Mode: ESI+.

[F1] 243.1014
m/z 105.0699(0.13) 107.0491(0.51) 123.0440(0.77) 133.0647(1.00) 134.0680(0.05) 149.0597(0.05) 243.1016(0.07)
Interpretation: Equol, C15H14O3, [M+H]+, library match (level 2). SMILES Oc1ccc(C2COc3cc(O)ccc3C2)cc1. (Phenylpropanoids and polyketides / Isoflavonoids). RT = 249 s.
Fragment ions: 243.1016 C15H15O3+ (precursor); 149.0597 C9H9O2+ (C6H6O lost); 133.0647 C9H9O+ (C6H6O2 lost); 123.0440 C7H7O2+ (C8H8O lost); 107.0491 C7H7O+ hydroxybenzyl; 105.0699 C8H9+ (C7H6O3 lost)

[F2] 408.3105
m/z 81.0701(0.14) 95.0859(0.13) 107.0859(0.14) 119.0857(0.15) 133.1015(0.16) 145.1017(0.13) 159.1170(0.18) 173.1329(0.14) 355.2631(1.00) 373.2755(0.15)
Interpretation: Composition C24H42NO4+; not identified further. Likely class: Steroids and steroid derivatives. (p = 1.00). RT = 258 s.
Ranked candidates for C24H38O4 [M+NH4]+: Apocholic acid, CC(CCC(=O)O)C1CCC2=C3CCC4CC(O)CCC4(C)C3CC(O)C21C 37%; 7alpha-hydroxy-3-oxo-5beta-cholan-24-oate, CC(CCC(=O)O)C1CCC2C3C(O)CC4CC(=O)CCC4(C)C3CCC12C 7%; something else 56%
Fragment ions: 355.2631 C24H35O2+ (2 H2O + NH3 lost); 173.1329 C13H17+; 159.1170 C12H15+; 145.1017 C11H13+; 133.1015 C10H13+; 119.0857 C9H11+; 107.0859 C8H11+; 95.0859 C7H11+; 81.0701 C6H9+

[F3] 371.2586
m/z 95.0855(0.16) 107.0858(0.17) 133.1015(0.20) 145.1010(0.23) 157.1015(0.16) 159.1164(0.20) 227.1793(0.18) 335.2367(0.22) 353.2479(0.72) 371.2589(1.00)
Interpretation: Composition C24H35O3+; not identified further. May be an in-source fragment. (p = 1.00). RT = 250 s.
Fragment ions: 371.2589 C24H35O3+ (precursor); 353.2479 C24H33O2+ (H2O lost); 335.2367 C24H31O+ (2 H2O lost); 227.1793 C17H23+ (C7H12O3 lost); 159.1164 C12H15+; 157.1015 C12H13+; 145.1010 C11H13+; 133.1015 C10H13+; 107.0858 C8H11+; 95.0855 C7H11+

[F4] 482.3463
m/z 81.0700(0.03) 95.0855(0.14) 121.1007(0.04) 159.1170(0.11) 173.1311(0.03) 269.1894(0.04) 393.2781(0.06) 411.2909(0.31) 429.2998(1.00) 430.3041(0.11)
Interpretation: Ion C27H48NO6+, likely [M+NH4]+ of C27H44O6; structure open. (p = 0.96). RT = 261 s.
Ranked candidates for C27H44O6 [M+NH4]+: Ecdysone, CC(C(O)CCC(C)(C)O)C1CCC2(O)C3=CC(=O)C4CC(O)C(O)CC4(C)C3CCC12C 13%; CC(=CCCC(C)C1CCC2C3C(O)C(O)C4CC(O)CCC4(C)C3CC(O)C12C)C(=O)O 4%; CC(CCCC(C)C1CCC2C3C(CCC12C)C1(C)CCC(O)(O)CC1=CC3(O)O)C(=O)O 3%; something else 80%
Fragment ions: 429.2998 C27H41O4+ (2 H2O + NH3 lost); 411.2909 C27H39O3+ (H9NO3 lost); 393.2781 C27H37O2+ (H11NO4 lost); 159.1170 C12H15+; 95.0855 C7H11+

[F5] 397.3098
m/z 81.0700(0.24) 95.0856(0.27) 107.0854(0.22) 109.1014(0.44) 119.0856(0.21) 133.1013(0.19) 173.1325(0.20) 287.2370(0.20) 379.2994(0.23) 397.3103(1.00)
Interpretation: Composition C27H41O2+; not identified further. (p = 1.00). RT = 254 s.
Fragment ions: 397.3103 C27H41O2+ (precursor); 379.2994 C27H39O+ (H2O lost); 287.2370 C20H31O+ (C7H10O lost); 173.1325 C13H17+; 133.1013 C10H13+; 119.0856 C9H11+; 109.1014 C8H13+; 107.0854 C8H11+; 95.0856 C7H11+; 81.0700 C6H9+

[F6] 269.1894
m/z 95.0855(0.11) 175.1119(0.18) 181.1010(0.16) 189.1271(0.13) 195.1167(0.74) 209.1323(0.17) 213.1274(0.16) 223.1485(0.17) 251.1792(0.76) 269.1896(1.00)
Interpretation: Composition C19H25O+; not identified further. (p = 1.00). RT = 263 s.
Fragment ions: 269.1896 C19H25O+ (precursor); 251.1792 C19H23+ (H2O lost); 223.1485 C17H19+ (C2H6O lost); 213.1274 C15H17O+ (C4H8 lost); 209.1323 C16H17+ (C3H8O lost); 195.1167 C15H15+ (C4H10O lost); 189.1271 C13H17O+ (C6H8 lost); 181.1010 C14H13+ (C5H12O lost); 175.1119 C12H15O+ (C7H10 lost); 95.0855 C7H11+ (C12H14O lost)

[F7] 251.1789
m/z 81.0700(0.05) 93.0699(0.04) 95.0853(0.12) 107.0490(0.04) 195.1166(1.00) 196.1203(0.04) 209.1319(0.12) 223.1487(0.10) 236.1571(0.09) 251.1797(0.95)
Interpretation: Composition C19H23+; not identified further. (p = 0.99). RT = 264 s.
Fragment ions: 251.1797 C19H23+ (precursor); 223.1487 C17H19+ (C2H4 lost); 209.1319 C16H17+ (C3H6 lost); 195.1166 C15H15+ (C4H8 lost); 95.0853 C7H11+ (C12H12 lost); 93.0699 C7H9+ (C12H14 lost); 81.0700 C6H9+ (C13H14 lost)

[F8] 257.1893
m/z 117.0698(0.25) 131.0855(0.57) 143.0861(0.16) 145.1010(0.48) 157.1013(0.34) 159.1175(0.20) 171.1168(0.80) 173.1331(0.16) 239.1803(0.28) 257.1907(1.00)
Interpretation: Composition C18H25O+; not identified further. (p = 1.00). RT = 257 s.
Fragment ions: 257.1907 C18H25O+ (precursor); 239.1803 C18H23+ (H2O lost); 173.1331 C13H17+ (C5H8O lost); 171.1168 C13H15+ (C5H10O lost); 159.1175 C12H15+ (C6H10O lost); 157.1013 C12H13+ (C6H12O lost); 145.1010 C11H13+ (C7H12O lost); 143.0861 C11H11+ (C7H14O lost); 131.0855 C10H11+ (C8H14O lost); 117.0698 C9H9+ (C9H16O lost)

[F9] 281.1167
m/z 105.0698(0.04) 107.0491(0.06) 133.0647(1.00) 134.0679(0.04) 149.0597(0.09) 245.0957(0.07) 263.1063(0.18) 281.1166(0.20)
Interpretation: Composition C18H17O3+; not identified further. Likely class: Furanoid lignans. (p = 0.98). RT = 255 s.
Ranked candidates for C18H18O4 [M+H-H2O]+: Enterolactone, O=C1OCC(Cc2cccc(O)c2)C1Cc1cccc(O)c1 30%; something else 70%
Fragment ions: 281.1166 C18H17O3+ (precursor); 263.1063 C18H15O2+ (H2O lost); 245.0957 C18H13O+ (2 H2O lost); 149.0597 C9H9O2+ (C9H8O lost); 133.0647 C9H9O+ (C9H8O2 lost); 107.0491 C7H7O+ (C11H10O2 lost)

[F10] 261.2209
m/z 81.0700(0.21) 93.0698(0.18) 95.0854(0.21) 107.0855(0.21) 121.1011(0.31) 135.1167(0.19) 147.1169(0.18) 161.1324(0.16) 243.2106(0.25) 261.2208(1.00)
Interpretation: Composition C18H29O+; not identified further. Likely class: Fatty Acyls. (p = 1.00). RT = 262 s.
Fragment ions: 261.2208 C18H29O+ (precursor); 243.2106 C18H27+ (H2O lost); 161.1324 C12H17+ (C6H12O lost); 147.1169 C11H15+ (C7H14O lost); 135.1167 C10H15+ (C8H14O lost); 121.1011 C9H13+ (C9H16O lost); 107.0855 C8H11+ (C10H18O lost); 95.0854 C7H11+ (C11H18O lost); 93.0698 C7H9+ (C11H20O lost); 81.0700 C6H9+ (C12H20O lost)

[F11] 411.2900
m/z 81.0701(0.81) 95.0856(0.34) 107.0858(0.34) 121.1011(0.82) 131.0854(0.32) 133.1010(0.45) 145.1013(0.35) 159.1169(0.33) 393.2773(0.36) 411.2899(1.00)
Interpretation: The ion is best explained as C27H39O3+. RT = 256 s.
Fragment ions: 411.2899 C27H39O3+ (precursor); 393.2773 C27H37O2+ (H2O lost); 159.1169 C12H15+; 145.1013 C11H13+; 133.1010 C10H13+; 131.0854 C10H11+; 121.1011 C9H13+; 107.0858 C8H11+; 95.0856 C7H11+; 81.0701 C6H9+

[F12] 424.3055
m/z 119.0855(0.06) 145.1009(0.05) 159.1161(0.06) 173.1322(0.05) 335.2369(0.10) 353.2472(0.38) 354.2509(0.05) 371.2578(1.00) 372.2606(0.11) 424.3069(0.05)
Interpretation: Formula C24H38O5, ion [M+NH4]+. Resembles 3-Dehydrocholic acid (CC(CCC(=O)O)C1CCC2C3C(O)CC4CC(=O)CCC4(C)C3CC(O)C12C) but not peak for peak; possibly an isomer. Class: Lipids and lipid-like molecules > Steroids and steroid derivatives. RT = 253 s.
Fragment ions: 424.3069 C24H42NO5+ (precursor); 371.2578 C24H35O3+ (2 H2O + NH3 lost); 353.2472 C24H33O2+ (H9NO3 lost); 335.2369 C24H31O+ (H11NO4 lost); 173.1322 C13H17+; 159.1161 C12H15+; 145.1009 C11H13+; 119.0855 C9H11+

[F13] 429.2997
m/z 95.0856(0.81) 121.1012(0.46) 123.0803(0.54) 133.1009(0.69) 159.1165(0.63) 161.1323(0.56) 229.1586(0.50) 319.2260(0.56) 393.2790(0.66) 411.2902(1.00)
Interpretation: Composition C27H41O4+; not identified further. Likely class: Steroids and steroid derivatives. (p = 1.00). RT = 253 s.
Fragment ions: 411.2902 C27H39O3+ (H2O lost); 393.2790 C27H37O2+ (2 H2O lost); 319.2260 C20H31O3+ (C7H10O lost); 229.1586 C16H21O+; 161.1323 C12H17+; 159.1165 C12H15+; 133.1009 C10H13+; 123.0803 C8H11O+; 121.1012 C9H13+; 95.0856 C7H11+

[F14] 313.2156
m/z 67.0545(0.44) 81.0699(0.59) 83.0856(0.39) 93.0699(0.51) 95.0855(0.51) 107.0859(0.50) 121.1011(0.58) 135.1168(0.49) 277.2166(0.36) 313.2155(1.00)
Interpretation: Composition C21H29O2+; not identified further. (p = 0.99). RT = 250 s.
Fragment ions: 313.2155 C21H29O2+ (precursor); 135.1168 C10H15+ (C11H14O2 lost); 121.1011 C9H13+ (C12H16O2 lost); 107.0859 C8H11+; 95.0855 C7H11+; 93.0699 C7H9+; 83.0856 C6H11+; 81.0699 C6H9+; 67.0545 C5H7+

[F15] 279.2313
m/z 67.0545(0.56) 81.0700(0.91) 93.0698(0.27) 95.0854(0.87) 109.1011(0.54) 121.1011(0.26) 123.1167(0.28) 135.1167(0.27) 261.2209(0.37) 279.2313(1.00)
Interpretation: Composition C18H31O2+; not identified further. Likely class: Fatty Acyls. (p = 1.00). RT = 261 s.
Fragment ions: 279.2313 C18H31O2+ (precursor); 261.2209 C18H29O+ (H2O lost); 135.1167 C10H15+ (C8H16O2 lost); 123.1167 C9H15+ (C9H16O2 lost); 121.1011 C9H13+ (C9H18O2 lost); 109.1011 C8H13+ (C10H18O2 lost); 95.0854 C7H11+ (C11H20O2 lost); 93.0698 C7H9+ (C11H22O2 lost); 81.0700 C6H9+ (C12H22O2 lost); 67.0545 C5H7+

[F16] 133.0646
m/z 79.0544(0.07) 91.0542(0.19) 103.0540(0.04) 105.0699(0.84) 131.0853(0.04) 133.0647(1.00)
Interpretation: Composition C9H9O+; not identified further. (p = 1.00). RT = 251 s.
Fragment ions: 133.0647 C9H9O+ (precursor); 105.0699 C8H9+ (CO lost); 103.0540 C8H7+ (CH2O lost); 91.0542 C7H7+ (C2H2O lost); 79.0544 C6H7+ (C3H2O lost)

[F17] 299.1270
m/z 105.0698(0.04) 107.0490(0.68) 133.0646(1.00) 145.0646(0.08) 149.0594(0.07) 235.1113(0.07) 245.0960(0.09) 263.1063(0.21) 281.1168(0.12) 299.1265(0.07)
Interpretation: [M+H]+, C18H18O4, O=C1OCC(Cc2cccc(O)c2)C1Cc1cccc(O)c1, Enterolactone [level 2]. RT = 256 s.
Fragment ions: 299.1265 C18H19O4+ (precursor); 281.1168 C18H17O3+ (H2O lost); 263.1063 C18H15O2+ (2 H2O lost); 245.0960 C18H13O+ (3 H2O lost); 235.1113 C17H15O+ (CH2O2 + H2O lost); 149.0594 C9H9O2+ (C9H10O2 lost); 145.0646 C10H9O+ (C8H10O3 lost); 133.0646 C9H9O+ (C9H10O3 lost); 107.0490 C7H7O+ (C11H12O3 lost); 105.0698 C8H9+ (C10H10O4 lost)

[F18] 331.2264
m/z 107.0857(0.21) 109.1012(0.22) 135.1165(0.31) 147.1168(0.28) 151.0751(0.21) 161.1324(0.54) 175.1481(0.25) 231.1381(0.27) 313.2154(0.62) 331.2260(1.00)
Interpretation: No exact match. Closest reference: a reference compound, CC(CC(=O)O)C1CCC2C3CC(O)C4CC(O)CCC4(C)C3CCC12C ([M+H-H2O]+ 361.2737), shifted by -30.0470 (-C2H6). Ion formula C21H31O3+. The link is tentative. RT = 250 s.
Fragment ions: 331.2260 C21H31O3+ (precursor); 313.2154 C21H29O2+ (H2O lost); 231.1381 C15H19O2+ (C6H12O lost); 175.1481 C13H19+ (C8H12O3 lost); 161.1324 C12H17+ (C9H14O3 lost); 151.0751 C9H11O2+ (C12H20O lost); 147.1168 C11H15+ (C10H16O3 lost); 135.1165 C10H15+ (C11H16O3 lost); 109.1012 C8H13+; 107.0857 C8H11+

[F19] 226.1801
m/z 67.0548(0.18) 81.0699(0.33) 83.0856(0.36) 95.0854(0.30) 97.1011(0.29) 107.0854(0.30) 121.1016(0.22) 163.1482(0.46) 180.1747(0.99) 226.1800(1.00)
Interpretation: Composition C13H24NO2+; not identified further. (p = 1.00). RT = 260 s.
Fragment ions: 226.1800 C13H24NO2+ (precursor); 180.1747 C12H22N+ (CH2O2 lost); 163.1482 C12H19+ (CH5NO2 lost); 121.1016 C9H13+ (C4H11NO2 lost); 107.0854 C8H11+ (C5H13NO2 lost); 97.1011 C7H13+ (C6H11NO2 lost); 95.0854 C7H11+ (C6H13NO2 lost); 83.0856 C6H11+ (C7H13NO2 lost); 81.0699 C6H9+ (C7H15NO2 lost); 67.0548 C5H7+ (C8H17NO2 lost)

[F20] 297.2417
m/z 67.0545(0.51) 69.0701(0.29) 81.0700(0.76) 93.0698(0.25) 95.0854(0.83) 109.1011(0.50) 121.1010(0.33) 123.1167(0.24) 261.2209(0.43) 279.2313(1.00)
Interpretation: Composition C18H33O3+; not identified further. (p = 1.00). RT = 261 s.
Fragment ions: 279.2313 C18H31O2+ (H2O lost); 261.2209 C18H29O+ (2 H2O lost); 123.1167 C9H15+ (C9H18O3 lost); 121.1010 C9H13+ (C9H20O3 lost); 109.1011 C8H13+ (C10H20O3 lost); 95.0854 C7H11+; 93.0698 C7H9+; 81.0700 C6H9+; 69.0701 C5H9+; 67.0545 C5H7+

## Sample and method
Source: Mus musculus
Acquired on: Q Exactive
Method: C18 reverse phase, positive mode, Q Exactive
Extract: methanol-water (1:1)
Material: stool
Treatment: MV
Sleep: ad libitum
Strain: C57BL/6N
Latitude and longitude as deposited: 42.06 N, 87.67 W
Time: surgery
Title: ONR Primary - Stool
